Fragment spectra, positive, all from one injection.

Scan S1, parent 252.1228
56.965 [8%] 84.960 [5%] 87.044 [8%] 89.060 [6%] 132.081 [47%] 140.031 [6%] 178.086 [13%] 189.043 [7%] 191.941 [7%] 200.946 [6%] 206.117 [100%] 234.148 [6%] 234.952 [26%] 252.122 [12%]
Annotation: Peaks explained: 206.117 C12H16NO2+, 132.081 C9H10N+. Likely formula C13H17NO4 ([M+H]+, ion C13H18NO4+). Likely class: Carboxylic acids and derivatives. Observed at 101 s.

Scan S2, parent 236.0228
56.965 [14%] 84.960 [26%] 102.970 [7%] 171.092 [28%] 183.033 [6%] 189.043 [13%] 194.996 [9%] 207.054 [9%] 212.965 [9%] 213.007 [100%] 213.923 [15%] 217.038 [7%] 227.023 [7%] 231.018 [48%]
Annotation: No confident match or formula. Observed at 104 s.

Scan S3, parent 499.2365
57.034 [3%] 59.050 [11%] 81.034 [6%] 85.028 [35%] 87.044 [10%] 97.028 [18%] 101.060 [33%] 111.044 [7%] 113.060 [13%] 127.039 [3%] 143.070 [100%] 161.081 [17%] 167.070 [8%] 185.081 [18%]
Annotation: Fragments: 143.070 C7H11O3+, 101.060 C5H9O2+, 85.028 C4H5O2+. The ion is C21H39O13+. Observed at 107 s.

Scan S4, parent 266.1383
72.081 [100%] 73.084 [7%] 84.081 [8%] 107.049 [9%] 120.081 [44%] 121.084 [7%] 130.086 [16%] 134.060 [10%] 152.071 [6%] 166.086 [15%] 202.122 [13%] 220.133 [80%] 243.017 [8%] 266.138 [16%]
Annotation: Main product ions: 220.133 C13H18NO2+, 72.081 C4H10N+. The ion is C14H20NO4+. Observed at 109 s.

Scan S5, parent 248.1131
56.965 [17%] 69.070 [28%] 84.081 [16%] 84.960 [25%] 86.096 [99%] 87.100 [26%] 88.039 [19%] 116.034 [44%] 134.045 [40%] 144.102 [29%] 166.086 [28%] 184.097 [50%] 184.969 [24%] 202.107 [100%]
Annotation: Peaks explained: 202.107 C9H16NO4+, 184.097 C9H14NO3+, 144.102 C7H14NO2+, 134.045 C4H8NO4+, 116.034 C4H6NO3+, 86.096 C5H12N+. The ion is C10H18NO6+. Likely class: Carboxylic acids and derivatives. Observed at 114 s.

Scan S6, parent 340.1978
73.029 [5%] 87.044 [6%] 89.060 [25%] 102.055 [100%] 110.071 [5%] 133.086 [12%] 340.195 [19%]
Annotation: Fragment formulas: 102.055 C4H8NO2+, 89.060 C4H9O2+, 87.044 C4H7O2+, 73.029 C3H5O2+. Likely formula C14H29NO8 ([M+H]+, ion C14H30NO8+). Likely class: Carboxylic acids and derivatives. Observed at 115 s.
Possible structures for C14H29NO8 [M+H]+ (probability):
NC(=O)COCCOCCOCCOCCOCCOCCO (30%)
CNC(=O)OCCOCCOCCOCCOCCOCCO (18%)
NCC(=O)OCCOCCOCCOCCOCCOCCO (17%)
other (35%)

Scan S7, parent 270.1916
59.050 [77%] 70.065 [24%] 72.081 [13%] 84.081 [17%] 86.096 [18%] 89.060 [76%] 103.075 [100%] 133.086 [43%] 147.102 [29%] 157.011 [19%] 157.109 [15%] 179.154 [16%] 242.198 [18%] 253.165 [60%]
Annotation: Fragment formulas: 253.165 C11H25O6+, 103.075 C5H11O2+, 89.060 C4H9O2+, 59.050 C3H7O+. The ion is C11H28NO6+. Likely class: Organooxygen compounds. Observed at 117 s.

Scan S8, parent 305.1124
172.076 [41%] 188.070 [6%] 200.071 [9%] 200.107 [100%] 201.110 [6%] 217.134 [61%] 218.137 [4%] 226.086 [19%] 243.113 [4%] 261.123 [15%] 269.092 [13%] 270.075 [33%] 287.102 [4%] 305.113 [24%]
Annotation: Assigned ions: 217.134 C13H17N2O+, 200.107 C13H14NO+. The ion is C15H17N2O5+. Observed at 117 s.

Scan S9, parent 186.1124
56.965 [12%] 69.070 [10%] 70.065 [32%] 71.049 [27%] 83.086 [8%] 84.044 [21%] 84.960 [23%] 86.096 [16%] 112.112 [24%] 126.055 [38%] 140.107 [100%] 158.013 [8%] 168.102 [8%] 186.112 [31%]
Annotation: Main product ions: 140.107 C8H14NO+, 126.055 C6H8NO2+, 71.049 C4H7O+, 70.065 C4H8N+. The ion is C9H16NO3+. Observed at 118 s.

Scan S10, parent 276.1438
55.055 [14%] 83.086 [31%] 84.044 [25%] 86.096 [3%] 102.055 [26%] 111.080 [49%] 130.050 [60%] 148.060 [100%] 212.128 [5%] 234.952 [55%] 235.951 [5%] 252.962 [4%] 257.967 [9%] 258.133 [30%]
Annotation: Peaks explained: 148.060 C5H10NO4+, 130.050 C5H8NO3+, 111.080 C7H11O+. Likely formula C12H21NO6 ([M+H]+, ion C12H22NO6+). Likely class: Carboxylic acids and derivatives. Observed at 118 s.
Possible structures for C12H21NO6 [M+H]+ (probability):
2-(3-hydroxyheptanoylamino)pentanedioic acid, CCCCC(O)CC(=O)NC(CCC(=O)O)C(=O)O (in silico) (10%)
CCCC(O)CCC(=O)NC(CCC(=O)O)C(=O)O (in silico) (8%)
other (82%)

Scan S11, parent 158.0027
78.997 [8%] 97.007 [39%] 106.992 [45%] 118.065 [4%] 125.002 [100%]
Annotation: No confident match or formula. Observed at 123 s.

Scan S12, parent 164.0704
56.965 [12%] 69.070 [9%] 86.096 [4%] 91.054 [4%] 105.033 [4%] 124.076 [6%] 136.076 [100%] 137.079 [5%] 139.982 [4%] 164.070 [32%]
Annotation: Main product ions: 136.076 C8H10NO+, 105.033 C7H5O+. The ion is C9H10NO2+. Observed at 124 s.

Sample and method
Species: Homo sapiens
MS platform: Q Exactive
Study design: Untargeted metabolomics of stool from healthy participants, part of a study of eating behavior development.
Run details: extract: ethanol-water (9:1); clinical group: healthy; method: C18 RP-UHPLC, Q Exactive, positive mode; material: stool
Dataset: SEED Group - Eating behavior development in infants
